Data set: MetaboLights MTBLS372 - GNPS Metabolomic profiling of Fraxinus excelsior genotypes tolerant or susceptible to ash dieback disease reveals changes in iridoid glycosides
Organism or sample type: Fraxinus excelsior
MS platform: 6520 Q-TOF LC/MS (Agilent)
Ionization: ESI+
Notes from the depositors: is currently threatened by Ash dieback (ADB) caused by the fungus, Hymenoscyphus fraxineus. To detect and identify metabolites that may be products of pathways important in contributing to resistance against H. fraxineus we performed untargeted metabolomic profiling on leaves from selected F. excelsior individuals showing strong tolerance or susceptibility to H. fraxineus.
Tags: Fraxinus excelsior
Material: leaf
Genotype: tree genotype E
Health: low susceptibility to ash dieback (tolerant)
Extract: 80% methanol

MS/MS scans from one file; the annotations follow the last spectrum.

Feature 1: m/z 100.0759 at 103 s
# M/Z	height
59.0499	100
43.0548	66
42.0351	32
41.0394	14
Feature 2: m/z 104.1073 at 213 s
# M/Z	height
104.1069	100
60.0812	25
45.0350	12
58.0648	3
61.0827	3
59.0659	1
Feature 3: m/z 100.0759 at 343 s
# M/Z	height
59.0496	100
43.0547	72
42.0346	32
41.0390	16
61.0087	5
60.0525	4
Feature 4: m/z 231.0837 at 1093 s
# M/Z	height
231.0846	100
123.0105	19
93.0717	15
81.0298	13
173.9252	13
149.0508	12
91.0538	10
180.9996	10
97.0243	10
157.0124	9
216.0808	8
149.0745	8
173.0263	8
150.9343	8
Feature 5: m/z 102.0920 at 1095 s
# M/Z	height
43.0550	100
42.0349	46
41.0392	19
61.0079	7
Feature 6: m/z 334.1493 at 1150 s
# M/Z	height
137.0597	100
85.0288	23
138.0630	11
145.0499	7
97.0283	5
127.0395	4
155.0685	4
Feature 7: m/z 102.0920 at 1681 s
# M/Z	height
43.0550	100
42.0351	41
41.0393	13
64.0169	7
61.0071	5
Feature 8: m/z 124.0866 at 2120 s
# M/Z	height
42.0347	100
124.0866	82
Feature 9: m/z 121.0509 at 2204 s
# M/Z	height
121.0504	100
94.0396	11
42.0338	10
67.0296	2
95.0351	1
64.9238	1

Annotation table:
1 (100.0759): The ion is C5H10NO+. Estimated probability 0.95.
Annotated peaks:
  m/z 59.0499 C3H7O+
  m/z 43.0548 C3H7+
  m/z 41.0394 C3H5+
2 (104.1073): [M]+, C5H14NO, C[N+](C)(C)CCO, Choline [level 2]. Compound class: Organic nitrogen compounds / Organonitrogen compounds.
Annotated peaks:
  m/z 104.1069 C5H14NO+ (precursor)
  m/z 60.0812 C3H10N+ protonated trimethylamine
  m/z 58.0648 C3H8N+ dimethyliminium
3 (100.0759): The ion is C5H10NO+.
Annotated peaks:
  m/z 59.0496 C3H7O+
  m/z 43.0547 C3H7+
  m/z 42.0346 C2H4N+
  m/z 41.0390 C3H5+
4 (231.0837): Unknown.
5 (102.0920): The ion is C5H12NO+. This ion alone may not settle the call.
Annotated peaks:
  m/z 43.0550 C3H7+
  m/z 41.0392 C3H5+
6 (334.1493): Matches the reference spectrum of 2-Hydroxy-4-(2-hydroxyethyl)phenyl-beta-D-glucopyranoside. Formula C14H20O8, ion [M+NH4]+, structure C1(O)C(CO)OC(Oc2ccc(CCO)cc2O)C(O)C1O. Regioisomers cannot be ruled out by MS2. Class: Organic oxygen compounds > Organooxygen compounds.
Annotated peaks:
  m/z 155.0685 C8H11O3+
  m/z 145.0499 C6H9O4+
  m/z 137.0597 C8H9O2+
  m/z 127.0395 C6H7O3+
  m/z 85.0288 C4H5O2+
7 (102.0920): The ion is C5H12NO+. This ion alone may not settle the call. Estimated probability 0.91.
Annotated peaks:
  m/z 43.0550 C3H7+
  m/z 41.0393 C3H5+
8 (124.0866): Ion C6H10N3+, likely [M+H]+ of C6H9N3; structure open. Estimated probability 0.91.
Candidates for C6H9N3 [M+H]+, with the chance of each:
  2,4,6-trimethyl-1,3,5-triazine, Cc1nc(C)nc(C)n1, p=0.25
  3,3'-Iminobispropanenitrile, N#CCCNCCC#N, p=0.10
  2,5-dimethylpyrimidin-4-amine, Cc1ncc(C)c(N)n1, p=0.03
  not listed, p=0.62
Annotated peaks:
  m/z 124.0866 C6H10N3+ (precursor)
  m/z 42.0347 C2H4N+
9 (121.0509): Ion C5H5N4+, likely [M+H]+ of C5H4N4; structure open.
Candidates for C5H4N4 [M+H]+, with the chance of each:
  Purine, c1ncc2nc[nH]c2n1, p=0.24
  1H-imidazo[4,5-b]pyrazine, c1cnc2[nH]cnc2n1, p=0.04
  not listed, p=0.72
Annotated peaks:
  m/z 121.0504 C5H5N4+ (precursor)
  m/z 94.0396 C4H4N3+
  m/z 67.0296 C3H3N2+
